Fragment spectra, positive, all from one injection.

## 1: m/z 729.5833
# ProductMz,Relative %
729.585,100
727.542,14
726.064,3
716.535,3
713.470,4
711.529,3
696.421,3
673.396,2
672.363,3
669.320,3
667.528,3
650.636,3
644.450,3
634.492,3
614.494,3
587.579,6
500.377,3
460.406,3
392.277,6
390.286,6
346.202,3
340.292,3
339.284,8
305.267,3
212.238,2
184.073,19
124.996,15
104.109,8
sphingomyelin; SM 36:2;O2; C41H81N2O6P; [M+H]+. tR 10.4 min.
Peak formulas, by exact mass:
  729.585 = C41H82N2O6P+ (precursor)
  667.528 = C39H74NO5P+•
  634.492 = C38H69NO4P+ loss of C3H13NO2
  212.238 = C14H30N+
  184.073 = C5H15NO4P+

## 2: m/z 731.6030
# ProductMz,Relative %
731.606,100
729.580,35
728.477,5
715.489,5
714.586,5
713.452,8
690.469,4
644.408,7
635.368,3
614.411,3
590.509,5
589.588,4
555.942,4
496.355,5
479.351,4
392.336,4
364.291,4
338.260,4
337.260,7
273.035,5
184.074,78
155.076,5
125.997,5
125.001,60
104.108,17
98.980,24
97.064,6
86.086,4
Ion formula C41H84N2O6P+; adduct and structure open. tR 11.4 min.
Peak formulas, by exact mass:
  731.606 = C41H84N2O6P+ (precursor)
  589.588 = C40H77O2+
  479.351 = C25H52O6P+
  184.074 = C12H10NO+
  97.064 = C6H9O+

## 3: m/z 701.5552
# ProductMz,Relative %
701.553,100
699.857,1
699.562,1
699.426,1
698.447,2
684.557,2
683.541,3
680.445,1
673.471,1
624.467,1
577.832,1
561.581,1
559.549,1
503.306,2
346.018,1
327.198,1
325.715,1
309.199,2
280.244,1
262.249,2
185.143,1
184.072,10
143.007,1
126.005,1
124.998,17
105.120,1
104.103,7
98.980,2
sphingomyelin; SM 34:2;O2; C39H77N2O6P; [M+H]+. tR 10.9 min.
Peak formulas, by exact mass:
  701.553 = C39H78N2O6P+ (precursor)
  683.541 = C39H76N2O5P+ loss of H2O
  624.467 = C36H67NO5P+ loss of C3H11NO
  559.549 = C37H71N2O+
  184.072 = C5H15NO4P+

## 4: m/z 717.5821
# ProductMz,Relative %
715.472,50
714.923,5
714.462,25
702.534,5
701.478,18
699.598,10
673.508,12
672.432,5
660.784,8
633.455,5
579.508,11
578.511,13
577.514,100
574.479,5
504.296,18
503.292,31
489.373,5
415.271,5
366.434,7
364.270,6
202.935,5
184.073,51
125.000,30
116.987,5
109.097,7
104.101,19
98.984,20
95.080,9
[M+H]+ of SM 35:1;O2, C40H81N2O6P (rule-based lipid annotation). tR 10.9 min.
Peak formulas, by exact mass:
  184.073 = C5H15NO4P+
  98.984 = H4O4P+

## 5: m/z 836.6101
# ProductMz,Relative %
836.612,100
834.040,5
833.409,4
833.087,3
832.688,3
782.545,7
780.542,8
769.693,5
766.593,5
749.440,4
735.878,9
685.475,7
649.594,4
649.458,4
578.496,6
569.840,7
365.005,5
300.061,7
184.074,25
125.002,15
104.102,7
phosphatidylcholine; PC 40:5; C48H86NO8P; [M+H]+. Sum composition; the individual chains are not resolved. tR 11.3 min.
Peak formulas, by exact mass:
  836.612 = C48H87NO8P+ (precursor)
  685.475 = C38H70O8P+
  649.458 = C38H66O6P+
  300.061 = C12H15NO6P+

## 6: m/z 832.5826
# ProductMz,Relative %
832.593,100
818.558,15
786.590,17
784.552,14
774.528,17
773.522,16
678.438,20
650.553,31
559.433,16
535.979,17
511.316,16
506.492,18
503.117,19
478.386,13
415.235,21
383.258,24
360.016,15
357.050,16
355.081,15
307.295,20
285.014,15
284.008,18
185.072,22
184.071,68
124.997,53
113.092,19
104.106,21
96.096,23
[M+H]+ of PC 40:7, C48H82NO8P (rule-based lipid annotation). Sum composition; the individual chains are not resolved. tR 11.2 min.
Peak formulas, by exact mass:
  559.433 = C35H59O5+
  511.316 = C28H48O6P+
  506.492 = C33H64NO2+
  478.386 = C29H52NO4+
  415.235 = C25H36O3P+
  383.258 = C25H35O3+
  357.050 = C18H14O6P+
  285.014 = C11H10O7P+
  184.071 = C9H12O4+•
  104.106 = C5H14NO+

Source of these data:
Organism: Homo sapiens
MS platform: micrOTOF-Q II
Study design: Metabolomics and lipidomics of cells infected with SARS-CoV-2 to find biomarkers of the inflammatory condition.
Method: HPLC-MS, micrOTOF-Q II
Title: Study on the metabolomics and lipidomics approach of cells infected by SARS-CoV-2 virus (Brazil)
MassIVE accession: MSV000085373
